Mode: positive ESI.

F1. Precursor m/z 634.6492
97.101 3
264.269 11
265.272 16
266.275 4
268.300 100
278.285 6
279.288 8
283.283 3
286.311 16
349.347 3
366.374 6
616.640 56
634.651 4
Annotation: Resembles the [M+H-H2O]+ spectrum of Cer 42:2;O2 (m/z 630.6184); the precursor differs by +H4. That gives C42H84NO2+. Likely change: four more hydrogens. The formula is firmer than the structure. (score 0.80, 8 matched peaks). Elutes at 25.2 min.
Assigned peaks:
- 634.651 = precursor
- 616.640 = C42H82NO+ (H2O lost)
- 286.311 = C18H40NO+
- 268.300 = C18H38N+
- 264.269 = C18H34N+

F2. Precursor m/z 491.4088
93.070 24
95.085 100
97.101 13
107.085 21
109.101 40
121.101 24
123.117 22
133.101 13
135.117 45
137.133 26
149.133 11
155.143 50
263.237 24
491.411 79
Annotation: Composition C31H55O4+; not identified further. Class: Glycerolipids. (p = 0.98). Elutes at 26.2 min.
Assigned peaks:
- 491.411 = precursor
- 263.237 = C18H31O+
- 155.143 = C10H19O+
- 149.133 = C11H17+
- 137.133 = C10H17+
- 135.117 = C10H15+
- 133.101 = C10H13+
- 123.117 = C9H15+
- 121.101 = C9H13+
- 109.101 = C8H13+
- 107.085 = C8H11+
- 97.101 = C7H13+
- 95.085 = C7H11+
- 93.070 = C7H9+

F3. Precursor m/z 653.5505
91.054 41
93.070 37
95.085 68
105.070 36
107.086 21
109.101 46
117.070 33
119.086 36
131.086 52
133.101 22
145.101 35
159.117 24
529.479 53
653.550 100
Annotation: Composition C43H73O4+; not identified further. (p = 0.98). Elutes at 17.3 min.
Assigned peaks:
- 653.550 = precursor
- 159.117 = C12H15+
- 145.101 = C11H13+
- 133.101 = C10H13+
- 131.086 = C10H11+
- 119.086 = C9H11+
- 117.070 = C9H9+
- 109.101 = C8H13+
- 107.086 = C8H11+
- 105.070 = C8H9+
- 95.085 = C7H11+
- 93.070 = C7H9+
- 91.054 = C7H7+

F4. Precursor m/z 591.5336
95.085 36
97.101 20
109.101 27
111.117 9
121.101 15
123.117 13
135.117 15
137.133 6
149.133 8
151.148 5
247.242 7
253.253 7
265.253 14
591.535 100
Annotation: Composition C38H71O4+; not identified further. Class: Glycerolipids. (p = 1.00). Elutes at 28.6 min.
Assigned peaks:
- 591.535 = precursor
- 265.253 = C18H33O+
- 253.253 = C17H33O+
- 247.242 = C18H31+
- 151.148 = C11H19+
- 149.133 = C11H17+
- 137.133 = C10H17+
- 135.117 = C10H15+
- 123.117 = C9H15+
- 121.101 = C9H13+
- 111.117 = C8H15+
- 109.101 = C8H13+
- 97.101 = C7H13+
- 95.085 = C7H11+

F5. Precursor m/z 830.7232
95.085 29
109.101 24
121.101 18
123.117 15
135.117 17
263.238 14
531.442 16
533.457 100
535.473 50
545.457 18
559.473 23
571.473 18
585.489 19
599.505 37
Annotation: triacylglycerol; TG 49:4; C52H92O6; [M+NH4]+. Elutes at 26.6 min.
Assigned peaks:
- 599.505 = C39H67O4+
- 585.489 = C38H65O4+
- 571.473 = C37H63O4+
- 559.473 = C36H63O4+
- 545.457 = C35H61O4+
- 535.473 = C34H63O4+
- 533.457 = C34H61O4+
- 531.442 = C34H59O4+
- 263.238 = C18H31O+
- 135.117 = C10H15+
- 123.117 = C9H15+
- 121.101 = C9H13+
- 109.101 = C8H13+
- 95.085 = C7H11+

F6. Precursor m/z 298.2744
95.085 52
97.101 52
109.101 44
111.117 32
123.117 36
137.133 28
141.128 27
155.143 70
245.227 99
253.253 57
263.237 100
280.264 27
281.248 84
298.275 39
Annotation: Composition C18H36NO2+; not identified further. (p = 0.98). Elutes at 6.7 min.
Candidates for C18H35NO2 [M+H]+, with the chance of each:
- 0.14 CCCCCCCCCC(=O)CCCCCCCC(N)=O (in silico)
- 0.11 8-(3-octyloxiran-2-yl)octanamide, CCCCCCCCC1OC1CCCCCCCC(N)=O
- 0.75 not listed
Assigned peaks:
- 298.275 = precursor
- 281.248 = C18H33O2+ (NH3 lost)
- 280.264 = C18H34NO+ (H2O lost)
- 263.237 = C18H31O+ (H2O + NH3 lost)
- 253.253 = C17H33O+ (CH3NO lost)
- 245.227 = C18H29+ (2 H2O + NH3 lost)
- 155.143 = C10H19O+ (C8H17NO lost)
- 141.128 = C9H17O+ (C9H19NO lost)
- 137.133 = C10H17+ (C8H19NO2 lost)
- 123.117 = C9H15+ (C9H21NO2 lost)
- 111.117 = C8H15+ (C10H21NO2 lost)
- 109.101 = C8H13+ (C10H23NO2 lost)
- 97.101 = C7H13+
- 95.085 = C7H11+

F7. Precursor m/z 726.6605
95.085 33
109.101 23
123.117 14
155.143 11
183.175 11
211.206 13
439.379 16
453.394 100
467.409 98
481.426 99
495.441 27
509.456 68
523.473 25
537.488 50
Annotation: triacylglycerol; TG 41:0; C44H84O6; [M+NH4]+. Elutes at 26.3 min.
Assigned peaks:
- 537.488 = C34H65O4+ (C10H23NO2 lost)
- 523.473 = C33H63O4+
- 509.456 = C32H61O4+
- 495.441 = C31H59O4+
- 481.426 = C30H57O4+
- 467.409 = C29H55O4+
- 453.394 = C28H53O4+
- 439.379 = C27H51O4+
- 211.206 = C14H27O+
- 183.175 = C12H23O+
- 155.143 = C10H19O+
- 123.117 = C9H15+
- 109.101 = C8H13+
- 95.085 = C7H11+

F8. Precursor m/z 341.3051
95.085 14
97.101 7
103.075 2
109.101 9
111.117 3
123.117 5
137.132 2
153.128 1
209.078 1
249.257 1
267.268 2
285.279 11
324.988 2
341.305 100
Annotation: Composition C21H41O3+; not identified further. (p = 1.00). Elutes at 25.2 min.
Assigned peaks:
- 341.305 = precursor
- 285.279 = C18H37O2+ (C3H4O lost)
- 267.268 = C18H35O+ (C3H6O2 lost)
- 249.257 = C18H33+ (C3H8O3 lost)
- 153.128 = C10H17O+ (C11H24O2 lost)
- 137.132 = C10H17+
- 123.117 = C9H15+
- 111.117 = C8H15+
- 109.101 = C8H13+
- 103.075 = C5H11O2+
- 97.101 = C7H13+
- 95.085 = C7H11+

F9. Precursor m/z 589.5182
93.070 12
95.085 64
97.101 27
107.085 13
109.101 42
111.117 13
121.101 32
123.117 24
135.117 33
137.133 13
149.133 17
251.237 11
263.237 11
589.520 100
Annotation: Composition C38H69O4+; not identified further. (p = 0.99). Elutes at 28.0 min.
Assigned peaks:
- 589.520 = precursor
- 263.237 = C18H31O+
- 251.237 = C17H31O+
- 149.133 = C11H17+
- 137.133 = C10H17+
- 135.117 = C10H15+
- 123.117 = C9H15+
- 121.101 = C9H13+
- 111.117 = C8H15+
- 109.101 = C8H13+
- 107.085 = C8H11+
- 97.101 = C7H13+
- 95.085 = C7H11+
- 93.070 = C7H9+

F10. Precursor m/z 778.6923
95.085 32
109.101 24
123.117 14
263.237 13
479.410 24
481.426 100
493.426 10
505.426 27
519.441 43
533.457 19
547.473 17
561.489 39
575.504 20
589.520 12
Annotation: Lipid: TG 45:2 (C48H88O6, [M+NH4]+). Elutes at 26.4 min.
Assigned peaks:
- 589.520 = C38H69O4+ (C10H23NO2 lost)
- 575.504 = C37H67O4+
- 561.489 = C36H65O4+
- 547.473 = C35H63O4+
- 533.457 = C34H61O4+
- 519.441 = C33H59O4+
- 505.426 = C32H57O4+
- 493.426 = C31H57O4+
- 481.426 = C30H57O4+
- 479.410 = C30H55O4+
- 263.237 = C18H31O+
- 123.117 = C9H15+
- 109.101 = C8H13+
- 95.085 = C7H11+

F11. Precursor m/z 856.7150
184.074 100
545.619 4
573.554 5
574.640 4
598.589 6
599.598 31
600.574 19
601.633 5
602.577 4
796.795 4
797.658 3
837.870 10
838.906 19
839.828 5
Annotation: Lipid: PC O-42:2 (C50H98NO7P, [M+H]+). Only the total of carbons and double bonds is known. Elutes at 25.1 min.
Assigned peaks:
- 600.574 = C40H74NO2+
- 599.598 = C38H79O4+
- 184.074 = C5H15NO4P+

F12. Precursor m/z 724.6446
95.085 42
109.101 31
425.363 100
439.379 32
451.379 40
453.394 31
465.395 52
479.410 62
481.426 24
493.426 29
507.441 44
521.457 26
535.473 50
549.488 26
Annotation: Lipid: TG 41:1 (C44H82O6, [M+NH4]+). Elutes at 25.7 min.
Assigned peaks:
- 549.488 = C35H65O4+ (C9H21NO2 lost)
- 535.473 = C34H63O4+ (C10H23NO2 lost)
- 521.457 = C33H61O4+
- 507.441 = C32H59O4+
- 493.426 = C31H57O4+
- 481.426 = C30H57O4+
- 479.410 = C30H55O4+
- 465.395 = C29H53O4+
- 453.394 = C28H53O4+
- 451.379 = C28H51O4+
- 439.379 = C27H51O4+
- 425.363 = C26H49O4+
- 109.101 = C8H13+
- 95.085 = C7H11+

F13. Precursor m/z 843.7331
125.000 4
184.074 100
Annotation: SM 44:1;O2, C49H99N2O6P, [M+H]+; sphingomyelin by its class-specific fragments. Elutes at 25.2 min.
Assigned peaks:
- 184.074 = C5H15NO4P+
- 125.000 = C2H6O4P+

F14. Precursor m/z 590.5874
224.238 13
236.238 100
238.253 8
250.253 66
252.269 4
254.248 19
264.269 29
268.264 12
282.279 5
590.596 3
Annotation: Composition C39H76NO2+; not identified further. Class: Sphingolipids. (p = 0.99). Elutes at 24.2 min.
Assigned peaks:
- 282.279 = C18H36NO+
- 268.264 = C17H34NO+
- 264.269 = C18H34N+
- 254.248 = C16H32NO+
- 252.269 = C17H34N+
- 250.253 = C17H32N+
- 238.253 = C16H32N+
- 236.238 = C16H30N+
- 224.238 = C15H30N+

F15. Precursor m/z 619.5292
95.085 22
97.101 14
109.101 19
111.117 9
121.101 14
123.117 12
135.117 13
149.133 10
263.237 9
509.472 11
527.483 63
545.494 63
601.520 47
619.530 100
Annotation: Composition C39H71O5+; not identified further. (p = 0.97). Elutes at 22.6 min.
Assigned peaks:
- 619.530 = precursor
- 601.520 = C39H69O4+ (H2O lost)
- 545.494 = C36H65O3+ (C3H6O2 lost)
- 527.483 = C36H63O2+ (C3H8O3 lost)
- 509.472 = C36H61O+ (C3H10O4 lost)
- 263.237 = C18H31O+
- 149.133 = C11H17+
- 135.117 = C10H15+
- 123.117 = C9H15+
- 121.101 = C9H13+
- 111.117 = C8H15+
- 109.101 = C8H13+
- 97.101 = C7H13+
- 95.085 = C7H11+

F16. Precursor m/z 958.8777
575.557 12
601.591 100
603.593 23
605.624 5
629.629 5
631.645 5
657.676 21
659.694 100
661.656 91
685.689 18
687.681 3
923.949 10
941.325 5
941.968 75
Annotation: Composition C61H116NO6+; not identified further. Class: Glycerolipids. (p = 0.96). Elutes at 29.6 min.
Assigned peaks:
- 685.689 = C47H89O2+
- 605.624 = C41H81O2+
- 601.591 = C41H77O2+

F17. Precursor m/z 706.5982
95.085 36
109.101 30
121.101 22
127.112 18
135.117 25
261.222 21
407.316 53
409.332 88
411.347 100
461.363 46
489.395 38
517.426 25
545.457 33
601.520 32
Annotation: [M+NH4]+ of TG 40:3, C43H76O6 (rule-based lipid annotation). Elutes at 24.1 min.
Assigned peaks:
- 601.520 = C39H69O4+ (C4H11NO2 lost)
- 545.457 = C35H61O4+ (C8H19NO2 lost)
- 517.426 = C33H57O4+ (C10H23NO2 lost)
- 489.395 = C31H53O4+
- 461.363 = C29H49O4+
- 411.347 = C25H47O4+
- 409.332 = C25H45O4+
- 407.316 = C25H43O4+
- 261.222 = C18H29O+
- 135.117 = C10H15+
- 127.112 = C8H15O+
- 121.101 = C9H13+
- 109.101 = C8H13+
- 95.085 = C7H11+

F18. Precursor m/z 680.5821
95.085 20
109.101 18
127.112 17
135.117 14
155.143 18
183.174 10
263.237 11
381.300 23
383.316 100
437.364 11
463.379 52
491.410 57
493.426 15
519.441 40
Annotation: Lipid: TG 38:2 (C41H74O6, [M+NH4]+). Elutes at 23.9 min.
Assigned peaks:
- 519.441 = C33H59O4+ (C8H19NO2 lost)
- 493.426 = C31H57O4+ (C10H21NO2 lost)
- 491.410 = C31H55O4+ (C10H23NO2 lost)
- 463.379 = C29H51O4+
- 437.364 = C27H49O4+
- 383.316 = C23H43O4+
- 381.300 = C23H41O4+
- 263.237 = C18H31O+
- 183.174 = C12H23O+
- 155.143 = C10H19O+
- 135.117 = C10H15+
- 127.112 = C8H15O+
- 109.101 = C8H13+
- 95.085 = C7H11+

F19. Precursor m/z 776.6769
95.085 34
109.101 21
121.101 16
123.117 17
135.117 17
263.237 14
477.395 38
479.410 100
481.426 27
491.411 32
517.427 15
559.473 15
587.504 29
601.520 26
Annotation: triacylglycerol; TG 45:3; C48H86O6; [M+NH4]+. Sum composition; the individual chains are not resolved. Elutes at 25.8 min.
Assigned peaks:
- 601.520 = C39H69O4+ (C9H21NO2 lost)
- 587.504 = C38H67O4+ (C10H23NO2 lost)
- 559.473 = C36H63O4+
- 517.427 = C33H57O4+
- 491.411 = C31H55O4+
- 481.426 = C30H57O4+
- 479.410 = C30H55O4+
- 477.395 = C30H53O4+
- 263.237 = C18H31O+
- 135.117 = C10H15+
- 123.117 = C9H15+
- 121.101 = C9H13+
- 109.101 = C8H13+
- 95.085 = C7H11+

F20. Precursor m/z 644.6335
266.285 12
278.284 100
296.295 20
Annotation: Composition C43H82NO2+; not identified further. Class: Sphingolipids. (p = 1.00). Elutes at 24.8 min.
Assigned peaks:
- 296.295 = C19H38NO+
- 278.284 = C19H36N+
- 266.285 = C18H36N+

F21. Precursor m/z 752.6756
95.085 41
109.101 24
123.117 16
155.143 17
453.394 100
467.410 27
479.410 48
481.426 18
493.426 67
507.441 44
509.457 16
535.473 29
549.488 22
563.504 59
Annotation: [M+NH4]+ of TG 43:1, C46H86O6 (rule-based lipid annotation). Elutes at 26.4 min.
Assigned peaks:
- 563.504 = C36H67O4+ (C10H23NO2 lost)
- 549.488 = C35H65O4+
- 535.473 = C34H63O4+
- 509.457 = C32H61O4+
- 507.441 = C32H59O4+
- 493.426 = C31H57O4+
- 481.426 = C30H57O4+
- 479.410 = C30H55O4+
- 467.410 = C29H55O4+
- 453.394 = C28H53O4+
- 155.143 = C10H19O+
- 123.117 = C9H15+
- 109.101 = C8H13+
- 95.085 = C7H11+

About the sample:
Sample origin: Homo sapiens
MS platform: LTQ Velos ETD
Material: blood plasma
Clinical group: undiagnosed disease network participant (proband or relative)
Method: LC-MS/MS lipidomics positive mode
Data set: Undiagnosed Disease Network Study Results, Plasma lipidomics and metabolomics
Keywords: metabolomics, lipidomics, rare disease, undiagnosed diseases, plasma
